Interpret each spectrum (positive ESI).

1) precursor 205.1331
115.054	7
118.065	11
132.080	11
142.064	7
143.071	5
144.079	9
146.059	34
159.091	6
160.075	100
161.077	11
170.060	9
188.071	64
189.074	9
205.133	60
Likely formula C12H16N2O ([M+H]+, ion C12H17N2O+). (p = 0.95). Retention time: 1.0 min.
Assigned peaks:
205.133: precursor
160.075: C10H10NO+
159.091: C10H11N2+
146.059: C9H8NO+
142.064: C10H8N+
132.080: C9H10N+
118.065: C8H8N+
115.054: C9H7+
Structure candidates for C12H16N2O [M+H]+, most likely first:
Psilocin, CN(C)CCc1c[nH]c2cccc(O)c12, p=31%
Bufotenine, CN(C)CCc1c[nH]c2ccc(O)cc12, p=3%
not listed, p=66%

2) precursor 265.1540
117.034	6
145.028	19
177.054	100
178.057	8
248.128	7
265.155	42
Feruloylputrescine, C14H20N2O3, [M+H]+, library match (level 2). SMILES O=C(C=Cc1ccc(O)c(OC)c1)NCCCCN. Retention time: 1.1 min.
Assigned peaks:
265.155: precursor
248.128: C14H18NO3+
177.054: C10H9O3+ feruloyl acylium
145.028: C9H5O2+
117.034: C8H5O+

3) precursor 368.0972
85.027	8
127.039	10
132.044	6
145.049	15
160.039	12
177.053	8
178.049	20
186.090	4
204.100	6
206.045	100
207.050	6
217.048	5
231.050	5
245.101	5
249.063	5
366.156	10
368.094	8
The ion is C16H18NO9+. (p = 1.00). Retention time: 1.2 min.
Assigned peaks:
368.094: precursor
231.050: C9H11O7+
217.048: C12H9O4+
206.045: C10H8NO4+
186.090: C12H12NO+
178.049: C9H8NO3+
177.053: C10H9O3+
160.039: C9H6NO2+
145.049: C6H9O4+
132.044: C8H6NO+
127.039: C6H7O3+
85.027: C4H5O2+

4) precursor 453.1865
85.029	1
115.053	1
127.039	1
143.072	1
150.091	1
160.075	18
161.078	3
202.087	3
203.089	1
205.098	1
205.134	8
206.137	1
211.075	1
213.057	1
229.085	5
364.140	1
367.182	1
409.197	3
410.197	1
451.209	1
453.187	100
Likely formula C21H28N2O9 ([M+H]+, ion C21H29N2O9+). (p = 0.94). Retention time: 1.3 min.
Assigned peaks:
453.187: precursor
409.197: C20H29N2O7+
229.085: C14H13O3+
211.075: C14H11O2+
205.134: C12H17N2O+
202.087: C12H12NO2+
160.075: C10H10NO+
150.091: C9H12NO+
127.039: C6H7O3+
115.053: C9H7+
85.029: C4H5O2+
Structure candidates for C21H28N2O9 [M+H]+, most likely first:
CN(C)CCc1c[nH]c2ccc(OC3OC(COC(=O)CC(=O)O)C(O)C(O)C3O)cc12 (in silico), p=12%
CN(C)CCc1c[nH]c2cccc(OC3OC(COC(=O)CC(=O)O)C(O)C(O)C3O)c12 (in silico), p=6%
not listed, p=82%

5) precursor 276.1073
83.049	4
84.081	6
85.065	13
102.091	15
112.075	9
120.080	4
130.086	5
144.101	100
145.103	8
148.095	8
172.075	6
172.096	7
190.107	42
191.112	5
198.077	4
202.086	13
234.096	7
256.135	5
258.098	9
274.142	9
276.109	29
The ion is C11H18NO7+. Likely class: Carboxylic acids and derivatives. (p = 1.00). Retention time: 1.3 min.
Assigned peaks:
276.109: precursor
234.096: C9H16NO6+
190.107: C8H16NO4+
172.096: C8H14NO3+
148.095: C6H14NO3+
144.101: C7H14NO2+
130.086: C6H12NO2+
120.080: C8H10N+
112.075: C6H10NO+
102.091: C5H12NO+
85.065: C5H9O+
84.081: C5H10N+
83.049: C5H7O+

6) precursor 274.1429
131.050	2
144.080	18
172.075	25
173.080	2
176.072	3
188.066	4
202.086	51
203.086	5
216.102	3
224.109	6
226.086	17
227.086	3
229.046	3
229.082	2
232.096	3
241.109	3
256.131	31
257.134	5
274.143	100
Likely formula C16H19NO3 ([M+H]+, ion C16H20NO3+). Likely class: Quinolines and derivatives. (p = 0.91). Retention time: 1.4 min.
Assigned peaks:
274.143: precursor
256.131: C16H18NO2+
232.096: C13H14NO3+
226.086: C14H12NO2+
216.102: C13H14NO2+
202.086: C12H12NO2+
172.075: C11H10NO+
144.080: C10H10N+
131.050: C9H7O+
Structure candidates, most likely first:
COc1c(CC2OC2(C)C)c(=O)n(C)c2ccccc12 as [M+H]+, p=14%
Edulinine, COc1c(CC(O)C(C)(C)O)c(=O)n(C)c2ccccc12 as [M+H-H2O]+, p=11%
Orijanone, COc1c(CC(=O)C(C)C)c(=O)n(C)c2ccccc12 as [M+H]+, p=11%
COc1c2c(nc3c(C)cccc13)OC(C(C)(C)O)C2 as [M+H]+ (in silico), p=6%
not listed, p=58%

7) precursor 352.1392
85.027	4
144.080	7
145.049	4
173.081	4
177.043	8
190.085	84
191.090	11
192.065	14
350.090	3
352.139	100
Likely formula C17H21NO7 ([M+H]+, ion C17H22NO7+). (p = 0.92). Retention time: 1.4 min.
Assigned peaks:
352.139: precursor
192.065: C10H10NO3+
190.085: C11H12NO2+
145.049: C6H9O4+
144.080: C10H10N+
85.027: C4H5O2+
Structure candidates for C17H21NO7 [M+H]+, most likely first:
Cn1c(=O)cc(COC2OC(CO)C(O)C(O)C2O)c2ccccc21 (in silico), p=9%
Cn1c(COC2OC(CO)C(O)C(O)C2O)cc(=O)c2ccccc21 (in silico), p=8%
not listed, p=83%

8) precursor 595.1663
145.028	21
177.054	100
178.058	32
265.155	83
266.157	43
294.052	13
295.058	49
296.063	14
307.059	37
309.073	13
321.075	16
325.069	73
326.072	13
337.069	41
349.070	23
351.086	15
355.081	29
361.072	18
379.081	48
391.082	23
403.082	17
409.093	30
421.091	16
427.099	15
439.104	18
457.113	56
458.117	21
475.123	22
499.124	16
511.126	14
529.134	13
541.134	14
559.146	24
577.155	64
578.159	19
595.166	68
The ion is C27H31O15+. (p = 1.00). Retention time: 1.5 min.
Assigned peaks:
595.166: precursor
577.155: C27H29O14+
541.134: C27H25O12+
529.134: C26H25O12+
499.124: C25H23O11+
475.123: C23H23O11+
457.113: C23H21O10+
439.104: C16H23O14+
427.099: C22H19O9+
355.081: C19H15O7+
351.086: C20H15O6+
337.069: C19H13O6+
325.069: C18H13O6+
321.075: C19H13O5+
309.073: C18H13O5+
307.059: C18H11O5+
295.058: C17H11O5+
294.052: C17H10O5+•
177.054: C10H9O3+
145.028: C9H5O2+

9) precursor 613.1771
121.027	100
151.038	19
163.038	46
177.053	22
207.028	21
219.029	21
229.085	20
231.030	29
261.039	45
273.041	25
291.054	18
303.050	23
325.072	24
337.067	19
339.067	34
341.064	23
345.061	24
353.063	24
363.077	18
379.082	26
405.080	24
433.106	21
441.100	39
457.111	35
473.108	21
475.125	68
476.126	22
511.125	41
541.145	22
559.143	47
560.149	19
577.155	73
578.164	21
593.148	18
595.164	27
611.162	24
Likely formula C27H32O16 ([M+H]+, ion C27H33O16+). (p = 0.91). Retention time: 1.5 min.
Assigned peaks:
595.164: C27H31O15+
577.155: C27H29O14+
559.143: C27H27O13+
511.125: C19H27O16+
475.125: C16H27O16+
441.100: C19H21O12+
405.080: C19H17O10+
363.077: C10H19O14+
345.061: C17H13O8+
341.064: C18H13O7+
337.067: C19H13O6+
303.050: C15H11O7+
291.054: C7H15O12+
261.039: C13H9O6+
229.085: C14H13O3+
207.028: C10H7O5+
177.053: C10H9O3+
163.038: C9H7O3+
151.038: C8H7O3+
121.027: C7H5O2+
Structure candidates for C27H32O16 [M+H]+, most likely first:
O=C(CC(=O)c1c(O)c(C2OC(CO)C(O)C(O)C2O)c(O)c(C2OC(CO)C(O)C(O)C2O)c1O)c1ccc(O)cc1, p=10%
O=C1CC(O)(c2ccc(O)cc2)Oc2c1c(O)c(C1OC(CO)C(O)C(O)C1O)c(O)c2C1OC(CO)C(O)C(O)C1O, p=7%
Hydroxysafflor Yellow A, O=C1C(=C(O)C=Cc2ccc(O)cc2)C(O)=C(C2OC(CO)C(O)C(O)C2O)C(=O)C1(O)C1OC(CO)C(O)C(O)C1O, p=6%
not listed, p=77%

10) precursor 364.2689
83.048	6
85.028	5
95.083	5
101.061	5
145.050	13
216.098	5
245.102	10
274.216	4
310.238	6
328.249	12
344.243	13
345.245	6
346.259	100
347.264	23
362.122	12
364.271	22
Likely formula C18H37NO6 ([M+H]+, ion C18H38NO6+). (p = 0.96). Retention time: 1.6 min.
Assigned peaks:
364.271: precursor
346.259: C18H36NO5+
310.238: C18H32NO3+
274.216: C18H28NO+
85.028: C4H5O2+
Structure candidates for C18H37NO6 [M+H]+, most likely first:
OCCCC(O)CCCCCCCCC(O)C1NC(CO)C(O)C1O, p=11%
OCCCC(O)C(O)CCCCCCCCC1NC(CO)C(O)C1O, p=4%
OCCCCC(O)CCCCCCCC(O)C1NC(CO)C(O)C1O (in silico), p=4%
not listed, p=81%

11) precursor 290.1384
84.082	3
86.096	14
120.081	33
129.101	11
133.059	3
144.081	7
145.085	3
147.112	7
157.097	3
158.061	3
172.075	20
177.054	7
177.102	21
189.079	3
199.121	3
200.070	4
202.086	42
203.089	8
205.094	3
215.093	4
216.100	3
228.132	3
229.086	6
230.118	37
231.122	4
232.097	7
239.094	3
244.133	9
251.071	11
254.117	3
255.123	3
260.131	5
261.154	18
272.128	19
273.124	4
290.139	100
Likely formula C16H19NO4 ([M+H]+, ion C16H20NO4+). (p = 0.92). Retention time: 1.6 min.
Assigned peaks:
290.139: precursor
272.128: C16H18NO3+
254.117: C16H16NO2+
244.133: C15H18NO2+
229.086: C14H13O3+
216.100: C13H14NO2+
202.086: C12H12NO2+
200.070: C12H10NO2+
177.054: C10H9O3+
172.075: C11H10NO+
144.081: C10H10N+
120.081: C8H10N+
86.096: C5H12N+

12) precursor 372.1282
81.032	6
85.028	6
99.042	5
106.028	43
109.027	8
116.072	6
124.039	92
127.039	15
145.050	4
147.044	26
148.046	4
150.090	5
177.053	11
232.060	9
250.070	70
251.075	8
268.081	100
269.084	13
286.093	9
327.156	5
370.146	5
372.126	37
Likely formula C16H21NO9 ([M+H]+, ion C16H22NO9+). (p = 0.97). Retention time: 1.6 min.
Assigned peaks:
372.126: precursor
286.093: C12H16NO7+
268.081: C12H14NO6+
250.070: C12H12NO5+
150.090: C9H12NO+
147.044: C9H7O2+
127.039: C6H7O3+
124.039: C6H6NO2+
109.027: C6H5O2+
106.028: C6H4NO+
85.028: C4H5O2+
Structure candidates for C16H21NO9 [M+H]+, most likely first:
CC(C)(OC1OC(COC(=O)c2cccnc2)C(O)C(O)C1O)C(=O)O (in silico), p=13%
not listed, p=87%

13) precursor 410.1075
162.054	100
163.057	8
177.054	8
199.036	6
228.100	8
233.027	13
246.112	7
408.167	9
Likely formula C18H19NO10 ([M+H]+, ion C18H20NO10+). (p = 0.91). Retention time: 1.6 min.
Assigned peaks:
246.112: C14H16NO3+
233.027: C8H9O8+
228.100: C14H14NO2+
177.054: C10H9O3+
162.054: C9H8NO2+

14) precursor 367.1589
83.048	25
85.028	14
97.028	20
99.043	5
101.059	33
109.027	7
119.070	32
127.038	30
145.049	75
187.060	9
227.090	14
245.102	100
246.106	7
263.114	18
Likely formula C15H26O10 ([M+H]+, ion C15H27O10+). (p = 0.97). Retention time: 1.7 min.
Assigned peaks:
245.102: C11H17O6+
187.060: C8H11O5+
145.049: C6H9O4+
127.038: C6H7O3+
119.070: C5H11O3+
109.027: C6H5O2+
101.059: C5H9O2+
99.043: C5H7O2+
97.028: C5H5O2+
85.028: C4H5O2+
83.048: C5H7O+

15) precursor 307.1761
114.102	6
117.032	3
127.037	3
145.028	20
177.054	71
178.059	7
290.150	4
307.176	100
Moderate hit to Feruloyl agmatine, COc1cc(C=CC(=O)NCCCCN=C(N)N)ccc1O; C15H22N4O3 as [M+H]+. The formula is firmer than the structure. Retention time: 1.7 min.
Assigned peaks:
307.176: precursor
290.150: C15H20N3O3+
177.054: C10H9O3+
145.028: C9H5O2+
117.032: C8H5O+
114.102: C5H12N3+

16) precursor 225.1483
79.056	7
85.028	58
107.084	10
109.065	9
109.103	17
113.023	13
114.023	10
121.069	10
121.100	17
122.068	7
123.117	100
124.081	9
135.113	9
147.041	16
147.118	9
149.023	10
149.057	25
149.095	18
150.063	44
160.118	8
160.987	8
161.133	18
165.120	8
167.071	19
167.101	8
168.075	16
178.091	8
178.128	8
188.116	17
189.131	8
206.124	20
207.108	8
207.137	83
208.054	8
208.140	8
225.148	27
The ion is C13H21O3+. (p = 0.99). Retention time: 1.8 min.
Assigned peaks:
225.148: precursor
207.137: C13H19O2+
167.071: C9H11O3+
149.095: C10H13O+
123.117: C9H15+
121.100: C9H13+
113.023: C5H5O3+
107.084: C8H11+
85.028: C4H5O2+
Structure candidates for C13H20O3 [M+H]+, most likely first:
CC(=O)CC(=O)C1=C(C)CC(O)CC1(C)C, p=20%
CC1=CC(=O)C2(O)C(C)(C)CCCC2(C)O1 (in silico), p=3%
not listed, p=77%

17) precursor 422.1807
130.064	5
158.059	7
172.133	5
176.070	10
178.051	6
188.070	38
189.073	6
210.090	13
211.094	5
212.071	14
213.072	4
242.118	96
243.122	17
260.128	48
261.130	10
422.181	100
Likely formula C21H27NO8 ([M+H]+, ion C21H28NO8+). (p = 0.92). Retention time: 1.8 min.
Assigned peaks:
422.181: precursor
260.128: C15H18NO3+
242.118: C15H16NO2+
212.071: C13H10NO2+
210.090: C14H12NO+
188.070: C11H10NO2+
176.070: C10H10NO2+
172.133: C9H18NO2+
158.059: C10H8NO+
130.064: C9H8N+
Structure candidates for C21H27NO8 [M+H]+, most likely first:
COc1c2c(nc3ccccc13)OC(C)(C)C(OC1OC(CO)C(O)C(O)C1O)C2 (in silico), p=12%
not listed, p=88%

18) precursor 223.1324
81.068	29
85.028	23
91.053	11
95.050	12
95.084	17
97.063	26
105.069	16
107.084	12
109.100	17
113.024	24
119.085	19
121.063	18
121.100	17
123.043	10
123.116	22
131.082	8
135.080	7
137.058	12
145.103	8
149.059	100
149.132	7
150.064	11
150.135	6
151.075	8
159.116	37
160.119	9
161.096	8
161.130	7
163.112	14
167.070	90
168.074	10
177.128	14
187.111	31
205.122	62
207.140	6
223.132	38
The ion is C13H19O3+. (p = 1.00). Retention time: 1.8 min.
Assigned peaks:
223.132: precursor
205.122: C13H17O2+
187.111: C13H15O+
167.070: C9H11O3+
163.112: C11H15O+
161.096: C11H13O+
159.116: C12H15+
151.075: C9H11O2+
149.132: C11H17+
149.059: C9H9O2+
137.058: C8H9O2+
135.080: C9H11O+
123.116: C9H15+
121.100: C9H13+
121.063: C8H9O+
119.085: C9H11+
113.024: C5H5O3+
109.100: C8H13+
105.069: C8H9+
97.063: C6H9O+
95.084: C7H11+
91.053: C7H7+
85.028: C4H5O2+

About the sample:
Source: Citrus sinensis
Mass spectrometer: maXis 4G
Preparation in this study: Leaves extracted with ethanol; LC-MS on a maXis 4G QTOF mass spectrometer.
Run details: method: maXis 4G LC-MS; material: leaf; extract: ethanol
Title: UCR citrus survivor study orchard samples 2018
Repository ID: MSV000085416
